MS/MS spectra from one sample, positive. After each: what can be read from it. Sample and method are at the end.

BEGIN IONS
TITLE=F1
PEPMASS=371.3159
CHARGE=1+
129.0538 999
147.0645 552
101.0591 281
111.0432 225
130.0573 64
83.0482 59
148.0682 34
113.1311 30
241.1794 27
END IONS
Level 2: Di(2-ethylhexyl) adipate | C22H42O4 | [M+H]+ | CCCCC(CC)COC(=O)CCCCC(=O)OCC(CC)CCCC. Class: Lipids and lipid-like molecules > Fatty Acyls. Eluted at 455 s.
Peaks: m/z 101.0591 C5H9O2+; m/z 111.0432 C6H7O2+; m/z 129.0538 C6H9O3+; m/z 147.0645 C6H11O4+

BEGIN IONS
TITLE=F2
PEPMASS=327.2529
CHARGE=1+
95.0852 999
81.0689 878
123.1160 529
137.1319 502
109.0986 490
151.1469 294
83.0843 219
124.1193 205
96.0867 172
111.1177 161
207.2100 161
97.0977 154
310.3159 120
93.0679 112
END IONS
Composition C19H35O4+; not identified further. Confidence 0.99. Eluted at 342 s.
Peaks: m/z 81.0689 C6H9+; m/z 83.0843 C6H11+; m/z 95.0852 C7H11+; m/z 123.1160 C9H15+; m/z 137.1319 C10H17+ (C9H18O4 lost); m/z 151.1469 C11H19+ (C8H16O4 lost); m/z 207.2100 C15H27+ (C4H8O4 lost)

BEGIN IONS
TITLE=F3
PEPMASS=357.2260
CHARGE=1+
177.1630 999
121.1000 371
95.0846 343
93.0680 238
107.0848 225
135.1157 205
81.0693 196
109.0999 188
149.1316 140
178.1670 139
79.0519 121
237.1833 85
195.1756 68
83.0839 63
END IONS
Likely formula C19H32O6 ([M+H]+, ion C19H33O6+). Confidence 0.97. Eluted at 266 s.
Peaks: m/z 81.0693 C6H9+; m/z 95.0846 C7H11+; m/z 107.0848 C8H11+; m/z 109.0999 C8H13+; m/z 121.1000 C9H13+; m/z 135.1157 C10H15+; m/z 149.1316 C11H17+; m/z 177.1630 C13H21+ (C6H12O6 lost); m/z 237.1833 C15H25O2+ (C4H8O4 lost)

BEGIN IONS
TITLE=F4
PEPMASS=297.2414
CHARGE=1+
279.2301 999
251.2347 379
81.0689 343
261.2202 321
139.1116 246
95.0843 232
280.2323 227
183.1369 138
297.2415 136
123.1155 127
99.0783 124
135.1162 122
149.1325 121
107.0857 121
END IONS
Composition C18H33O3+; not identified further. Confidence 0.97. Eluted at 311 s.
Peaks: m/z 81.0689 C6H9+; m/z 95.0843 C7H11+; m/z 107.0857 C8H11+ (C10H22O3 lost); m/z 123.1155 C9H15+ (C9H18O3 lost); m/z 135.1162 C10H15+ (C8H18O3 lost); m/z 139.1116 C9H15O+ (C9H18O2 lost); m/z 149.1325 C11H17+ (C7H16O3 lost); m/z 183.1369 C11H19O2+ (C7H14O lost); m/z 251.2347 C17H31O+ (CH2O2 lost); m/z 261.2202 C18H29O+ (2 H2O lost); m/z 279.2301 C18H31O2+ (H2O lost); m/z 297.2415 C18H33O3+ (precursor)

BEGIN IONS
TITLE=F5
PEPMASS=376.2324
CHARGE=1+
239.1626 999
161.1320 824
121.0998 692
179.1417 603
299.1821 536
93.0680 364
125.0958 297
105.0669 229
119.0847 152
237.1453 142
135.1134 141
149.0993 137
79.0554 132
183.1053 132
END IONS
Likely formula C18H30O7 ([M+NH4]+, ion C18H34NO7+). Confidence 0.96. Eluted at 207 s.
Peaks: m/z 119.0847 C9H11+; m/z 121.0998 C9H13+; m/z 125.0958 C8H13O+; m/z 161.1320 C12H17+; m/z 179.1417 C12H19O+ (C6H15NO6 lost); m/z 239.1626 C14H23O3+ (C4H11NO4 lost)

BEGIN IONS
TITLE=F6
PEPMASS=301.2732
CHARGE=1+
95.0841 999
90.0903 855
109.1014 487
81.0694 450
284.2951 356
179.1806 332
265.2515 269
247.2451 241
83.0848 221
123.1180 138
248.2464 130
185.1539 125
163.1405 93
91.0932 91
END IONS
Composition C18H37O3+; not identified further. Confidence 0.98. Eluted at 321 s.
Peaks: m/z 81.0694 C6H9+; m/z 83.0848 C6H11+; m/z 95.0841 C7H11+; m/z 109.1014 C8H13+ (C10H24O3 lost); m/z 265.2515 C18H33O+ (2 H2O lost)
Structure candidates for C18H36O3 [M+H]+, most likely first: 0.07 9-hydroxy-octadecanoate, CCCCCCCCCC(O)CCCCCCCC(=O)O; 0.04 8-hydroxyoctadecanoic acid, CCCCCCCCCCC(O)CCCCCCC(=O)O; 0.89 none of these

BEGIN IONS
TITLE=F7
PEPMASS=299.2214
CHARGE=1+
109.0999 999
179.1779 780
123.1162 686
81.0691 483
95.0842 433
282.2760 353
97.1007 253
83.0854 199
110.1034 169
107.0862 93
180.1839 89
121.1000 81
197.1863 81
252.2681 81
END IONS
Likely formula C17H30O4 ([M+H]+, ion C17H31O4+). Confidence 0.93. Eluted at 299 s.
Peaks: m/z 81.0691 C6H9+; m/z 83.0854 C6H11+; m/z 95.0842 C7H11+; m/z 97.1007 C7H13+; m/z 109.0999 C8H13+ (C9H18O4 lost); m/z 121.1000 C9H13+ (C8H18O4 lost); m/z 123.1162 C9H15+ (C8H16O4 lost); m/z 179.1779 C13H23+ (C4H8O4 lost)

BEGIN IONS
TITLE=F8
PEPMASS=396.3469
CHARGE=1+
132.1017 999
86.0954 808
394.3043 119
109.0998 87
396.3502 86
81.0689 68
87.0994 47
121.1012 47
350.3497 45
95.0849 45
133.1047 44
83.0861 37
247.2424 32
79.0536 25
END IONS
Lipid FA 18:1 amide of leucine (C24H45NO3, [M+H]+), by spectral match. Compound class: N-acyl amide. Eluted at 412 s.
Peaks: m/z 79.0536 C6H7+; m/z 81.0689 C6H9+; m/z 86.0954 C5H12N+; m/z 95.0849 C7H11+; m/z 109.0998 C8H13+; m/z 121.1012 C9H13+; m/z 132.1017 C6H14NO2+

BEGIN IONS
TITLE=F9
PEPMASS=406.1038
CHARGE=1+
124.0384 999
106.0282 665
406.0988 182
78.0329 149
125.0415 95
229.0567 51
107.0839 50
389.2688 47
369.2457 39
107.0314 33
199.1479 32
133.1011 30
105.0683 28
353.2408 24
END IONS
Ion C16H19F3N3O4S+; neutral C16H18F3N3O4S, RDBE 8; structure open. Eluted at 196 s.
Peaks: m/z 78.0329 C5H4N+; m/z 106.0282 C6H4NO+; m/z 107.0839 C8H11+; m/z 124.0384 C6H6NO2+; m/z 229.0567 C10H8F3N2O+ (C6H11NO3S lost); m/z 406.0988 C16H19F3N3O4S+ (precursor)

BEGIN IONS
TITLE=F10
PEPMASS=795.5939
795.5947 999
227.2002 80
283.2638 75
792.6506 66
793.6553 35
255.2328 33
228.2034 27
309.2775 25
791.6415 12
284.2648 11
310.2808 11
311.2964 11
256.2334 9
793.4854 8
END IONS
Unassigned. Eluted at 558 s.

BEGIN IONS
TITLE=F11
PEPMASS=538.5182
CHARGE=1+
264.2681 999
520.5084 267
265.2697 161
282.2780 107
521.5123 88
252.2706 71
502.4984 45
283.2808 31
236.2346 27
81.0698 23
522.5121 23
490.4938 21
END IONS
Level 3: Cer 18:1;O2/16:0 | C34H67NO3 | [M+H]+. Double-bond positions are not determined. Eluted at 558 s.
Peaks: m/z 282.2780 C18H36NO+

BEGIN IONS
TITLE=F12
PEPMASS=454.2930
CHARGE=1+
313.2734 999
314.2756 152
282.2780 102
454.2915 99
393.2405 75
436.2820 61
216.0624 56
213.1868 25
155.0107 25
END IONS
lysophosphatidylethanolamine; LPE 16:0; C21H44NO7P; [M+H]+. Eluted at 283 s.
Peaks: m/z 216.0624 C5H15NO6P+; m/z 282.2780 C18H36NO+ (C3H9O6P lost); m/z 454.2915 C21H45NO7P+ (precursor)

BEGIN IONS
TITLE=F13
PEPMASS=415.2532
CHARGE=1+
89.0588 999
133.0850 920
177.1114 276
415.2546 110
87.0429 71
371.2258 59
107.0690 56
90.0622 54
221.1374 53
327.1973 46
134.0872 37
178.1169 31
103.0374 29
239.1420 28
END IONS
Composition C18H39O10+; not identified further. Likely class: Organooxygen compounds. Confidence 0.99. Eluted at 146 s.
Peaks: m/z 87.0429 C4H7O2+; m/z 89.0588 C4H9O2+; m/z 107.0690 C4H11O3+; m/z 133.0850 C6H13O3+; m/z 177.1114 C8H17O4+; m/z 221.1374 C10H21O5+ (C8H18O5 lost); m/z 371.2258 C16H35O9+ (C2H4O lost); m/z 415.2546 C18H39O10+ (precursor)

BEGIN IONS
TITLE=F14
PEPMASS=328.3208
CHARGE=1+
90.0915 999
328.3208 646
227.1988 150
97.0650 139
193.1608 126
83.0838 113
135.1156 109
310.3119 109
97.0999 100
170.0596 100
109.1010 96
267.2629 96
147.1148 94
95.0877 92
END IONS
Composition C20H42NO2+; not identified further. Confidence 0.99. Eluted at 371 s.
Peaks: m/z 90.0915 C4H12NO+; m/z 97.0650 C6H9O+; m/z 97.0999 C7H13+; m/z 109.1010 C8H13+; m/z 135.1156 C10H15+ (C10H27NO2 lost); m/z 227.1988 C14H27O2+ (C6H15N lost); m/z 328.3208 C20H42NO2+ (precursor)

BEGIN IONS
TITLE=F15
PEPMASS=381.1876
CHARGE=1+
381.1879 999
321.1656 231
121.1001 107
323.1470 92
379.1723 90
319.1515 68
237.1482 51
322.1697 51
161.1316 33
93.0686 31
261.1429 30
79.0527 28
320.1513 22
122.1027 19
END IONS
Likely formula C18H30O7 ([M+Na]+, ion C18H30NaO7+). Confidence 0.98. Eluted at 206 s.
Peaks: m/z 79.0527 C6H7+; m/z 93.0686 C7H9+; m/z 121.1001 C9H13+; m/z 161.1316 C12H17+; m/z 321.1656 C16H26NaO5+ (C2H4O2 lost); m/z 381.1879 C18H30NaO7+ (precursor)
Structure candidates for C18H30O7 [M+Na]+, most likely first: 0.16 2-[6-(2,4-diacetyloxybutyl)-3-methyloxan-2-yl]ethyl acetate, CC(=O)OCCC(CC1CCC(C)C(CCOC(C)=O)O1)OC(C)=O; 0.84 none of these

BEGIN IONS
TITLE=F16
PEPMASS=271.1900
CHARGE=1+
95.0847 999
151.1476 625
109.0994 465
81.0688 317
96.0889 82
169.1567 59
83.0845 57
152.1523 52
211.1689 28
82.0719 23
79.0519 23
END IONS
Likely formula C15H26O4 ([M+H]+, ion C15H27O4+). Confidence 0.93. Eluted at 256 s.
Peaks: m/z 81.0688 C6H9+ (C9H18O4 lost); m/z 83.0845 C6H11+ (C9H16O4 lost); m/z 95.0847 C7H11+ (C8H16O4 lost); m/z 151.1476 C11H19+ (C4H8O4 lost); m/z 169.1567 C11H21O+ (C4H6O3 lost)
Structure candidates for C15H26O4 [M+H]+, most likely first: 0.08 [(Z)-2-acetyloxyundec-5-enyl] acetate, CCCCCC=CCCC(COC(C)=O)OC(C)=O; 0.04 CC(=O)OCCC1C(C)(C)CCCC1(C)OC(C)=O; 0.03 CCCCCC=CCC(CCOC(C)=O)OC(C)=O (in silico); 0.85 none of these

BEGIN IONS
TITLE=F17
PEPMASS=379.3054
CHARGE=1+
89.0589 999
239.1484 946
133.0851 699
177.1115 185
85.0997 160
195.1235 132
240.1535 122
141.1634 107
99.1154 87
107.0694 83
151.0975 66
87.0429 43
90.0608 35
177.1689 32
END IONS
Likely formula C20H42O6 ([M+H]+, ion C20H43O6+). Likely class: Organooxygen compounds. Confidence 0.97. Eluted at 277 s.
Peaks: m/z 85.0997 C6H13+; m/z 87.0429 C4H7O2+; m/z 89.0589 C4H9O2+; m/z 99.1154 C7H15+; m/z 107.0694 C4H11O3+; m/z 133.0851 C6H13O3+; m/z 141.1634 C10H21+; m/z 177.1115 C8H17O4+
Structure candidates for C20H42O6 [M+H]+, most likely first: 0.43 2-[2-[2-[2-(2-decoxyethoxy)ethoxy]ethoxy]ethoxy]ethanol, CCCCCCCCCCOCCOCCOCCOCCOCCO; 0.17 CCCCCCCCC(C)OCCOCCOCCOCCOCCO; 0.04 CCCCCCC(C)CCOCCOCCOCCOCCOCCO; 0.36 none of these

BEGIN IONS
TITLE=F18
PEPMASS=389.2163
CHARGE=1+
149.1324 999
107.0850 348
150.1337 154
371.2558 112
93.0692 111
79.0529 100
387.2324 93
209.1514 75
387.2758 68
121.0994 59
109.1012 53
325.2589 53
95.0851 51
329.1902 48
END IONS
Likely formula C19H32O8 ([M+H]+, ion C19H33O8+). Likely class: Carboxylic acids and derivatives. This ion alone may not settle the call. Confidence 0.92. Eluted at 237 s.
Peaks: m/z 79.0529 C6H7+; m/z 93.0692 C7H9+; m/z 95.0851 C7H11+; m/z 107.0850 C8H11+; m/z 109.1012 C8H13+; m/z 149.1324 C11H17+; m/z 209.1514 C13H21O2+ (C6H12O6 lost)

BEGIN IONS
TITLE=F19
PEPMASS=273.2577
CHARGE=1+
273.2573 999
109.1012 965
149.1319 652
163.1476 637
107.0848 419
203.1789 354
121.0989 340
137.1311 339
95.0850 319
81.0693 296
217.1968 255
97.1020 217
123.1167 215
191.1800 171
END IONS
Composition C20H33+; not identified further. Confidence 0.99. Eluted at 301 s.
Peaks: m/z 81.0693 C6H9+ (C14H24 lost); m/z 95.0850 C7H11+ (C13H22 lost); m/z 107.0848 C8H11+ (C12H22 lost); m/z 109.1012 C8H13+ (C12H20 lost); m/z 123.1167 C9H15+ (C11H18 lost); m/z 137.1311 C10H17+ (C10H16 lost); m/z 149.1319 C11H17+ (C9H16 lost); m/z 163.1476 C12H19+ (C8H14 lost); m/z 203.1789 C15H23+ (C5H10 lost); m/z 273.2573 C20H33+ (precursor)
Structure candidates, most likely first: 0.07 Sandaracopimaradiene, C=CC1(C)C=C2CCC3C(C)(C)CCCC3(C)C2CC1 as [M+H]+; 0.05 Sclareol, C=CC(C)(O)CCC1C(C)(O)CCC2C(C)(C)CCCC21C as [M+H-2H2O]+; 0.88 none of these

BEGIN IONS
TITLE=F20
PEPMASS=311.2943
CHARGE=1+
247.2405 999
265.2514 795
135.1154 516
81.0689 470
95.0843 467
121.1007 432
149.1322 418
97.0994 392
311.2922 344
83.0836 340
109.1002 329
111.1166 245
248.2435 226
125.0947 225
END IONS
Likely formula C20H38O2 ([M+H]+, ion C20H39O2+). Likely class: Fatty Acyls. Confidence 0.97. Eluted at 401 s.
Peaks: m/z 81.0689 C6H9+; m/z 95.0843 C7H11+; m/z 109.1002 C8H13+; m/z 111.1166 C8H15+; m/z 121.1007 C9H13+ (C11H26O2 lost); m/z 125.0947 C8H13O+ (C12H26O lost); m/z 135.1154 C10H15+ (C10H24O2 lost); m/z 149.1322 C11H17+ (C9H22O2 lost); m/z 247.2405 C18H31+ (C2H8O2 lost); m/z 265.2514 C18H33O+ (C2H6O lost); m/z 311.2922 C20H39O2+ (precursor)

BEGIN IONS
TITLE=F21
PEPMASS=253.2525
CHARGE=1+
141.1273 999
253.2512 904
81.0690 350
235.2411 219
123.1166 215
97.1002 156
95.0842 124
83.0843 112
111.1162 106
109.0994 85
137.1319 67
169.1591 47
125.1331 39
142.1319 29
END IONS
Likely formula C17H32O ([M+H]+, ion C17H33O+). Confidence 0.90. Eluted at 332 s.
Peaks: m/z 81.0690 C6H9+ (C11H24O lost); m/z 83.0843 C6H11+ (C11H22O lost); m/z 95.0842 C7H11+ (C10H22O lost); m/z 97.1002 C7H13+ (C10H20O lost); m/z 111.1162 C8H15+ (C9H18O lost); m/z 123.1166 C9H15+ (C8H18O lost); m/z 137.1319 C10H17+ (C7H16O lost); m/z 141.1273 C9H17O+ (C8H16 lost); m/z 235.2411 C17H31+ (H2O lost); m/z 253.2512 C17H33O+ (precursor)

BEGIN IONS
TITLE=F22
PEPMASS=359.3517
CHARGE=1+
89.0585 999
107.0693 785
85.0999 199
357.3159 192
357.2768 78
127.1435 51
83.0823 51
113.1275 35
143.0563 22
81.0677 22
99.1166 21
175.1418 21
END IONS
Likely formula C22H46O3 ([M+H]+, ion C22H47O3+). Confidence 0.96. Eluted at 473 s.
Peaks: m/z 85.0999 C6H13+; m/z 107.0693 C4H11O3+
Structure candidates for C22H46O3 [M+H]+, most likely first: 0.42 2-(2-octadecoxyethoxy)ethanol, CCCCCCCCCCCCCCCCCCOCCOCCO; 0.06 2-[2-(16-methylheptadecoxy)ethoxy]ethanol, CC(C)CCCCCCCCCCCCCCCOCCOCCO; 0.52 none of these

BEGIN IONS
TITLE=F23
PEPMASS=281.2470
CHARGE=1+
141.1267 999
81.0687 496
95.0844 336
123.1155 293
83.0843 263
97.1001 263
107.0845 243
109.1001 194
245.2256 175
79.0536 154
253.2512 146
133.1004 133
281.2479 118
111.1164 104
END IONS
Composition C18H33O2+; not identified further. Likely class: Fatty Acyls. Confidence 1.00. Eluted at 332 s.
Peaks: m/z 79.0536 C6H7+; m/z 81.0687 C6H9+; m/z 83.0843 C6H11+ (C12H22O2 lost); m/z 95.0844 C7H11+ (C11H22O2 lost); m/z 97.1001 C7H13+ (C11H20O2 lost); m/z 107.0845 C8H11+ (C10H22O2 lost); m/z 109.1001 C8H13+ (C10H20O2 lost); m/z 111.1164 C8H15+ (C10H18O2 lost); m/z 123.1155 C9H15+ (C9H18O2 lost); m/z 133.1004 C10H13+ (C8H20O2 lost); m/z 141.1267 C9H17O+ (C9H16O lost); m/z 245.2256 C18H29+ (2 H2O lost); m/z 253.2512 C17H33O+ (CO lost); m/z 281.2479 C18H33O2+ (precursor)

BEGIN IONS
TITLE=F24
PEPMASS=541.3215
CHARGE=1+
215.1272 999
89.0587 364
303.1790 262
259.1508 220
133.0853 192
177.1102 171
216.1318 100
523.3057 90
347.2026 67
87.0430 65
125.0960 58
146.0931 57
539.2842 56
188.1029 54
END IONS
Likely formula C25H48O12 ([M+H]+, ion C25H49O12+). Confidence 0.92. Eluted at 179 s.
Peaks: m/z 87.0430 C4H7O2+; m/z 89.0587 C4H9O2+; m/z 125.0960 C8H13O+; m/z 133.0853 C6H13O3+; m/z 177.1102 C8H17O4+; m/z 215.1272 C11H19O4+; m/z 303.1790 C15H27O6+
Structure candidates for C25H48O12 [M+H]+, most likely first: 0.19 O=C(O)CCCCCCCC(=O)OCCOCCOCCOCCOCCOCCOCCOCCO (in silico); 0.81 none of these

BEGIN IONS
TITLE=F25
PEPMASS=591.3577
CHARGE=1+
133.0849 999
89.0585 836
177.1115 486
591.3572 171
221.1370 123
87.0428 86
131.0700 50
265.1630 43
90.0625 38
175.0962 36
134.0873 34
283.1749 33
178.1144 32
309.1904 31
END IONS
Level 2: HO-PEG13-OH | C26H54O14 | [M+H]+ | OCCOCCOCCOCCOCCOCCOCCOCCOCCOCCOCCOCCOCCO. Eluted at 156 s.
Peaks: m/z 87.0428 C4H7O2+; m/z 89.0585 C4H9O2+ (*CCOCCO); m/z 131.0700 C6H11O3+; m/z 133.0849 C6H13O3+ (*CCOCCOCCO); m/z 175.0962 C8H15O4+; m/z 177.1115 C8H17O4+ (*CCOCCOCCOCCO); m/z 221.1370 C10H21O5+ (*CCOCCOCCOCCOCCO); m/z 265.1630 C12H25O6+ (*CCOCCOCCOCCOCCOCCO); m/z 591.3572 C26H55O14+ (precursor)

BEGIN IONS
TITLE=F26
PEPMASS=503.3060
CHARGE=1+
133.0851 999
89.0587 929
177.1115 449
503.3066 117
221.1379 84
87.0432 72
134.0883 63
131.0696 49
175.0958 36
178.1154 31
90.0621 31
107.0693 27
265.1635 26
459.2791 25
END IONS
Level 2: undecaethylene glycol | C22H46O12 | [M+H]+ | OCCOCCOCCOCCOCCOCCOCCOCCOCCOCCOCCO. Class: Organic oxygen compounds > Organooxygen compounds. Eluted at 154 s.
Peaks: m/z 87.0432 C4H7O2+; m/z 89.0587 C4H9O2+ (*CCOCCO); m/z 107.0693 C4H11O3+ (*OCCOCCO); m/z 131.0696 C6H11O3+; m/z 133.0851 C6H13O3+ (*CCOCCOCCO); m/z 175.0958 C8H15O4+; m/z 177.1115 C8H17O4+ (*CCOCCOCCOCCO); m/z 265.1635 C12H25O6+ (*CCOCCOCCOCCOCCOCCO); m/z 503.3066 C22H47O12+ (precursor)

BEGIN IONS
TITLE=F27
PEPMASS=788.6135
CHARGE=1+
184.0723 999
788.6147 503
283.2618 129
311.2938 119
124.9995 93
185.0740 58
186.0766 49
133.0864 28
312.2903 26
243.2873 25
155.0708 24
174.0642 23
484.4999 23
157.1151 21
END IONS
Fragments are those of a phosphatidylcholine. Mass fits PC 36:1, C44H86NO8P, as [M+H]+. Eluted at 719 s.
Peaks: m/z 124.9995 C2H6O4P+; m/z 184.0723 C5H15NO4P+; m/z 283.2618 C18H35O2+; m/z 788.6147 C44H87NO8P+ (precursor)

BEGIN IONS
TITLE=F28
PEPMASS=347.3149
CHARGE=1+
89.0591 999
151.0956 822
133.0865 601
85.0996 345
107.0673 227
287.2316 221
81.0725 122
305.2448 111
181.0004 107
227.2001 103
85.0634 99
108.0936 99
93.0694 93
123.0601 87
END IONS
Likely formula C20H42O4 ([M+H]+, ion C20H43O4+). Likely class: Organooxygen compounds. Confidence 0.97. Eluted at 381 s.
Peaks: m/z 85.0634 C5H9O+; m/z 85.0996 C6H13+; m/z 93.0694 C7H9+; m/z 151.0956 C6H15O4+ (C14H28 lost)
Structure candidates for C20H42O4 [M+H]+, most likely first: 0.39 2-[2-(2-tetradecoxyethoxy)ethoxy]ethanol, CCCCCCCCCCCCCCOCCOCCOCCO; 0.03 2-[2-(2-tetradecan-5-yloxyethoxy)ethoxy]ethanol, CCCCCCCCCC(CCCC)OCCOCCOCCO; 0.58 none of these

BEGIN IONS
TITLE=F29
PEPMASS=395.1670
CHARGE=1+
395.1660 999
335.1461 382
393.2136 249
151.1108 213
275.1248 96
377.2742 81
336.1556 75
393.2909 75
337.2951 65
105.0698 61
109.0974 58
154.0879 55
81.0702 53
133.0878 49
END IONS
Composition C18H28NaO8+; not identified further. Confidence 0.95. Eluted at 214 s.
Peaks: m/z 81.0702 C6H9+; m/z 105.0698 C8H9+; m/z 151.1108 C10H15O+; m/z 335.1461 C18H23O6+ (H5NaO2 lost); m/z 336.1556 C18H24O6+•; m/z 395.1660 C18H28NaO8+ (precursor)

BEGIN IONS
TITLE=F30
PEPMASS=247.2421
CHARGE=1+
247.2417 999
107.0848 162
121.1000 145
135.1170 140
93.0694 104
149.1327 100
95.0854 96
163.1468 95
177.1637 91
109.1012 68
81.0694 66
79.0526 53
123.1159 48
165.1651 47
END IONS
Composition C18H31+; not identified further. Confidence 1.00. Eluted at 320 s.
Peaks: m/z 81.0694 C6H9+ (C12H22 lost); m/z 93.0694 C7H9+ (C11H22 lost); m/z 95.0854 C7H11+ (C11H20 lost); m/z 107.0848 C8H11+ (C10H20 lost); m/z 109.1012 C8H13+ (C10H18 lost); m/z 121.1000 C9H13+ (C9H18 lost); m/z 123.1159 C9H15+ (C9H16 lost); m/z 163.1468 C12H19+ (C6H12 lost); m/z 247.2417 C18H31+ (precursor)

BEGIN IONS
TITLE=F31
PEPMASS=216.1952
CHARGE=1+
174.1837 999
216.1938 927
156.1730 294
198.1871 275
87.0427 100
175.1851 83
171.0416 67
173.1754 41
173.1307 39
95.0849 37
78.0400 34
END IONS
Likely formula C12H25NO2 ([M+H]+, ion C12H26NO2+). Likely class: Carboxylic acids and derivatives. Confidence 0.99. Eluted at 203 s.
Peaks: m/z 87.0427 C4H7O2+ (C8H19N lost); m/z 156.1730 C10H22N+ (C2H4O2 lost); m/z 174.1837 C10H24NO+ (C2H2O lost); m/z 216.1938 C12H26NO2+ (precursor)
Structure candidates for C12H25NO2 [M+H]+, most likely first: 0.20 CCCCCCCCN(CCO)C(C)=O (in silico); 0.80 none of these

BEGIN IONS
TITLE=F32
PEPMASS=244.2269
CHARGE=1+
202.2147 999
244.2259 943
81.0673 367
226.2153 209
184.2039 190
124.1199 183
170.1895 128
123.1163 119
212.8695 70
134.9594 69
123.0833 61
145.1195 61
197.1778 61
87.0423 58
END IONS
Likely formula C14H29NO2 ([M+H]+, ion C14H30NO2+). Confidence 0.96. Eluted at 245 s.
Peaks: m/z 123.1163 C9H15+ (C5H15NO2 lost); m/z 170.1895 C11H24N+ (C3H6O2 lost); m/z 184.2039 C12H26N+ (C2H4O2 lost); m/z 202.2147 C12H28NO+ (C2H2O lost); m/z 226.2153 C14H28NO+ (H2O lost); m/z 244.2259 C14H30NO2+ (precursor)

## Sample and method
Organism or sample type: Homo sapiens
Mass spectrometer: maXis
Study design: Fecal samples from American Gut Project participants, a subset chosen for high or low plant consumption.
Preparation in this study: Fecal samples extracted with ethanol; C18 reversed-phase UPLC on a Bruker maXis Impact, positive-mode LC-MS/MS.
Sample metadata: extract: ethanol; method: C18 RP-UPLC, Bruker maXis Impact, positive mode; material: feces
Title: AGP high/low plant consumption subset
